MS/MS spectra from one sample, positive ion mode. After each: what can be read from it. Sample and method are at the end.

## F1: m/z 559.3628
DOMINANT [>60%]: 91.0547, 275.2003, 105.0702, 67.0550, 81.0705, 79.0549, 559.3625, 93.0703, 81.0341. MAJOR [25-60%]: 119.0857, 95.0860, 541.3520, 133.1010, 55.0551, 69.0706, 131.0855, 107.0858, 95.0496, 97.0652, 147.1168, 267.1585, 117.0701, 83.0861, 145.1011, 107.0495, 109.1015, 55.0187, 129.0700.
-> Ion formula probably C33H51O7+. Estimated probability 0.81. CE 27.5.
Fragment ions: 559.3625 C33H51O7+ precursor; 541.3520 C33H49O6+ loss of H2O; 275.2003 C18H27O2+; 267.1585 C15H23O4+; 147.1168 C11H15+; 145.1011 C11H13+; 133.1010 C10H13+; 131.0855 C10H11+; 129.0700 C10H9+; 119.0857 C9H11+; 117.0701 C9H9+; 109.1015 C8H13+; 107.0858 C8H11+; 107.0495 C7H7O+; 105.0702 C8H9+; 97.0652 C6H9O+; 95.0860 C7H11+; 95.0496 C6H7O+; 93.0703 C7H9+; 91.0547 C7H7+; 83.0861 C6H11+; 81.0705 C6H9+; 81.0341 C5H5O+; 79.0549 C6H7+; 69.0706 C5H9+; 67.0550 C5H7+; 55.0551 C4H7+; 55.0187 C3H3O+

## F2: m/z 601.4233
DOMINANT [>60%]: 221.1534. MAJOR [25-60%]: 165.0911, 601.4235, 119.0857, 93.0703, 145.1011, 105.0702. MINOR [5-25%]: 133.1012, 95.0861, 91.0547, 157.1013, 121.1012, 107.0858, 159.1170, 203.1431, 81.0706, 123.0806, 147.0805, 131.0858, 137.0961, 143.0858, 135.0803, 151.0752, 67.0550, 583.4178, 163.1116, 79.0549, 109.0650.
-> Ion formula C40H57O4+; adduct and structure open. Class: Prenol lipids. Estimated probability 1.00. CE 27.5.
Fragment ions: 601.4235 C40H57O4+ precursor; 221.1534 C14H21O2+; 203.1431 C14H19O+; 165.0911 C10H13O2+; 163.1116 C11H15O+; 159.1170 C12H15+; 157.1013 C12H13+; 151.0752 C9H11O2+; 147.0805 C10H11O+; 145.1011 C11H13+; 143.0858 C11H11+; 137.0961 C9H13O+; 135.0803 C9H11O+; 133.1012 C10H13+; 131.0858 C10H11+; 123.0806 C8H11O+; 121.1012 C9H13+; 119.0857 C9H11+; 109.0650 C7H9O+; 107.0858 C8H11+; 105.0702 C8H9+; 95.0861 C7H11+; 93.0703 C7H9+; 91.0547 C7H7+; 81.0706 C6H9+; 79.0549 C6H7+; 67.0550 C5H7+

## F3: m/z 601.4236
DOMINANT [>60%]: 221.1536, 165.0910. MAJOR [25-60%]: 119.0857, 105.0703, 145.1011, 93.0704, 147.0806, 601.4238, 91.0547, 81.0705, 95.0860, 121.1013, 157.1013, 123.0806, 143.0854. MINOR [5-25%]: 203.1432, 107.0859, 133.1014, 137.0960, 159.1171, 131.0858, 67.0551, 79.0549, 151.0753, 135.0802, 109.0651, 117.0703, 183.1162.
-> Ion formula C40H57O4+; adduct and structure open. Class: Prenol lipids. Estimated probability 0.98. CE 27.5.
Fragment ions: 601.4238 C40H57O4+ precursor; 221.1536 C14H21O2+; 203.1432 C14H19O+; 183.1162 C14H15+; 165.0910 C10H13O2+; 159.1171 C12H15+; 157.1013 C12H13+; 151.0753 C9H11O2+; 147.0806 C10H11O+; 145.1011 C11H13+; 143.0854 C11H11+; 137.0960 C9H13O+; 135.0802 C9H11O+; 133.1014 C10H13+; 131.0858 C10H11+; 123.0806 C8H11O+; 121.1013 C9H13+; 119.0857 C9H11+; 117.0703 C9H9+; 109.0651 C7H9O+; 107.0859 C8H11+; 105.0703 C8H9+; 95.0860 C7H11+; 93.0704 C7H9+; 91.0547 C7H7+; 81.0705 C6H9+; 79.0549 C6H7+; 67.0551 C5H7+

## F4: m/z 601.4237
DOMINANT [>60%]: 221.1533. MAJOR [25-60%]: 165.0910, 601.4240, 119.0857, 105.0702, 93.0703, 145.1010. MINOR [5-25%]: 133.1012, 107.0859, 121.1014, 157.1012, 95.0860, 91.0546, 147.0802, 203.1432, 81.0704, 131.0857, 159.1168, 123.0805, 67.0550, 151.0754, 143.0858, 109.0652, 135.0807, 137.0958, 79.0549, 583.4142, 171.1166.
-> Ion formula C40H57O4+; adduct and structure open. Class: Prenol lipids. Estimated probability 1.00. CE 27.5.
Fragment ions: 601.4240 C40H57O4+ precursor; 583.4142 C40H55O3+ loss of H2O; 221.1533 C14H21O2+; 203.1432 C14H19O+; 171.1166 C13H15+; 165.0910 C10H13O2+; 159.1168 C12H15+; 157.1012 C12H13+; 151.0754 C9H11O2+; 147.0802 C10H11O+; 145.1010 C11H13+; 143.0858 C11H11+; 137.0958 C9H13O+; 135.0807 C9H11O+; 133.1012 C10H13+; 131.0857 C10H11+; 123.0805 C8H11O+; 121.1014 C9H13+; 119.0857 C9H11+; 109.0652 C7H9O+; 107.0859 C8H11+; 105.0702 C8H9+; 95.0860 C7H11+; 93.0703 C7H9+; 91.0546 C7H7+; 81.0704 C6H9+; 79.0549 C6H7+; 67.0550 C5H7+

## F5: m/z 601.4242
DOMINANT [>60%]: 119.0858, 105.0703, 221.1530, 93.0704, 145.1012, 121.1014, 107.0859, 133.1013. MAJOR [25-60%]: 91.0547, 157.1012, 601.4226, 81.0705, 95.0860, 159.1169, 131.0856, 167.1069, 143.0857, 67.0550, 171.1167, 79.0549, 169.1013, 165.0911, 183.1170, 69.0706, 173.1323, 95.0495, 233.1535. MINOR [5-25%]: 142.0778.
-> Ion formula C40H57O4+; adduct and structure open. Class: Prenol lipids. Estimated probability 0.99. CE 27.5.
Fragment ions: 601.4226 C40H57O4+ precursor; 233.1535 C15H21O2+; 221.1530 C14H21O2+; 183.1170 C14H15+; 173.1323 C13H17+; 171.1167 C13H15+; 169.1013 C13H13+; 167.1069 C10H15O2+; 165.0911 C10H13O2+; 159.1169 C12H15+; 157.1012 C12H13+; 145.1012 C11H13+; 143.0857 C11H11+; 142.0778 C11H10+•; 133.1013 C10H13+; 131.0856 C10H11+; 121.1014 C9H13+; 119.0858 C9H11+; 107.0859 C8H11+; 105.0703 C8H9+; 95.0860 C7H11+; 95.0495 C6H7O+; 93.0704 C7H9+; 91.0547 C7H7+; 81.0705 C6H9+; 79.0549 C6H7+; 69.0706 C5H9+; 67.0550 C5H7+

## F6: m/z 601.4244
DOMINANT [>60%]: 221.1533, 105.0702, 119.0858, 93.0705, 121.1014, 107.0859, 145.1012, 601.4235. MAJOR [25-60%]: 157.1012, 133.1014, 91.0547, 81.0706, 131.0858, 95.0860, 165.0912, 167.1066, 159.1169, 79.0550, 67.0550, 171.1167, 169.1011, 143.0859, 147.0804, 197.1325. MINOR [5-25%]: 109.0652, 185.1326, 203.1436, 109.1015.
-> Ion formula C40H57O4+; adduct and structure open. Class: Prenol lipids. Estimated probability 0.98. CE 27.5.
Fragment ions: 601.4235 C40H57O4+ precursor; 221.1533 C14H21O2+; 203.1436 C14H19O+; 197.1325 C15H17+; 185.1326 C14H17+; 171.1167 C13H15+; 169.1011 C13H13+; 167.1066 C10H15O2+; 165.0912 C10H13O2+; 159.1169 C12H15+; 157.1012 C12H13+; 147.0804 C10H11O+; 145.1012 C11H13+; 143.0859 C11H11+; 133.1014 C10H13+; 131.0858 C10H11+; 121.1014 C9H13+; 119.0858 C9H11+; 109.1015 C8H13+; 109.0652 C7H9O+; 107.0859 C8H11+; 105.0702 C8H9+; 95.0860 C7H11+; 93.0705 C7H9+; 91.0547 C7H7+; 81.0706 C6H9+; 79.0550 C6H7+; 67.0550 C5H7+

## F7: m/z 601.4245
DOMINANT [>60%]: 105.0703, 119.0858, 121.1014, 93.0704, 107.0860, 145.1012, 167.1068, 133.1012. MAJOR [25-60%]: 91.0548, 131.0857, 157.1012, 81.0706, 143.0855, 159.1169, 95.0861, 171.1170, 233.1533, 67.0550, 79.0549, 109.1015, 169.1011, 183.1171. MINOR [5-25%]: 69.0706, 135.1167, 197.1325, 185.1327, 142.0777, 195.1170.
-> Ion formula C40H57O4+; adduct and structure open. Estimated probability 0.99. CE 27.5.
Fragment ions: 233.1533 C15H21O2+; 197.1325 C15H17+; 195.1170 C15H15+; 185.1327 C14H17+; 183.1171 C14H15+; 171.1170 C13H15+; 169.1011 C13H13+; 167.1068 C10H15O2+; 159.1169 C12H15+; 157.1012 C12H13+; 145.1012 C11H13+; 143.0855 C11H11+; 142.0777 C11H10+•; 135.1167 C10H15+; 133.1012 C10H13+; 131.0857 C10H11+; 121.1014 C9H13+; 119.0858 C9H11+; 109.1015 C8H13+; 107.0860 C8H11+; 105.0703 C8H9+; 95.0861 C7H11+; 93.0704 C7H9+; 91.0548 C7H7+; 81.0706 C6H9+; 79.0549 C6H7+; 69.0706 C5H9+; 67.0550 C5H7+

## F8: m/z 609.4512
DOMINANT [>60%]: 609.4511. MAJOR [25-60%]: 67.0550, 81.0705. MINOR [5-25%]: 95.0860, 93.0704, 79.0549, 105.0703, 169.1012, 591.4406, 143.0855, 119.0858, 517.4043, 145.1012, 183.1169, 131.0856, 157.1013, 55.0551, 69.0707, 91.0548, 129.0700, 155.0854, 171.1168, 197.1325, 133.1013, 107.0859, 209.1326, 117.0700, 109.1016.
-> Ion formula C39H61O5+; adduct and structure open. Estimated probability 0.95. CE 27.5.
Fragment ions: 609.4511 C39H61O5+ precursor; 591.4406 C39H59O4+ loss of H2O; 517.4043 C36H53O2+ loss of C3H8O3; 209.1326 C16H17+; 197.1325 C15H17+; 183.1169 C14H15+; 171.1168 C13H15+; 169.1012 C13H13+; 157.1013 C12H13+; 155.0854 C12H11+; 145.1012 C11H13+; 143.0855 C11H11+; 133.1013 C10H13+; 131.0856 C10H11+; 129.0700 C10H9+; 119.0858 C9H11+; 117.0700 C9H9+; 109.1016 C8H13+; 107.0859 C8H11+; 105.0703 C8H9+; 95.0860 C7H11+; 93.0704 C7H9+; 91.0548 C7H7+; 81.0705 C6H9+; 79.0549 C6H7+; 69.0707 C5H9+; 67.0550 C5H7+; 55.0551 C4H7+

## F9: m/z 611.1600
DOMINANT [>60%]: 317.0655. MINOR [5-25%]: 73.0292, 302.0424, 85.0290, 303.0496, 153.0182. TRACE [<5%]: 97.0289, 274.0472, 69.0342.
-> Ion formula C27H31O16+; adduct and structure open. Class: Flavonoids. Estimated probability 1.00. CE 27.5.
Fragment ions: 317.0655 C16H13O7+; 303.0496 C15H11O7+; 302.0424 C15H10O7+•; 153.0182 C7H5O4+; 97.0289 C5H5O2+; 85.0290 C4H5O2+; 73.0292 C3H5O2+; 69.0342 C4H5O+

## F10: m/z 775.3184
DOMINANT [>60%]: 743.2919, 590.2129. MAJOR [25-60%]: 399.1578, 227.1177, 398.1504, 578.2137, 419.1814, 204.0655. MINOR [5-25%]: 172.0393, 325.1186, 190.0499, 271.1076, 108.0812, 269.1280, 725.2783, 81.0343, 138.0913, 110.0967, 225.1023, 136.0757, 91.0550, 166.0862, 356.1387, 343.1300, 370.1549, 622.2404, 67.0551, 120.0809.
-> Ion C40H47N4O12+, likely [M+H]+ of C40H46N4O12; structure open. Class: Tetrapyrroles and derivatives. Estimated probability 0.98. CE 27.5.
Fragment ions: 743.2919 C39H43N4O11+ loss of CH4O; 622.2404 C32H36N3O10+; 590.2129 C31H32N3O9+; 578.2137 C30H32N3O9+; 419.1814 C21H27N2O7+; 399.1578 C24H21N3O3+•; 398.1504 C24H20N3O3+; 370.1549 C23H20N3O2+; 356.1387 C22H18N3O2+; 343.1300 C18H19N2O5+; 325.1186 C18H17N2O4+; 271.1076 C15H15N2O3+; 269.1280 C16H17N2O2+; 227.1177 C14H15N2O+; 225.1023 C14H13N2O+; 204.0655 C11H10NO3+; 190.0499 C10H8NO3+; 172.0393 C10H6NO2+; 166.0862 C9H12NO2+; 138.0913 C8H12NO+; 136.0757 C8H10NO+; 120.0809 C8H10N+; 110.0967 C7H12N+; 108.0812 C7H10N+; 91.0550 C7H7+; 81.0343 C5H5O+; 67.0551 C5H7+

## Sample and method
Study organism: Liriodendron chinense
Acquired on: Q Exactive
Title: Reference metabolome of Liriodendron chinense, several tissues, redundant spectra removed
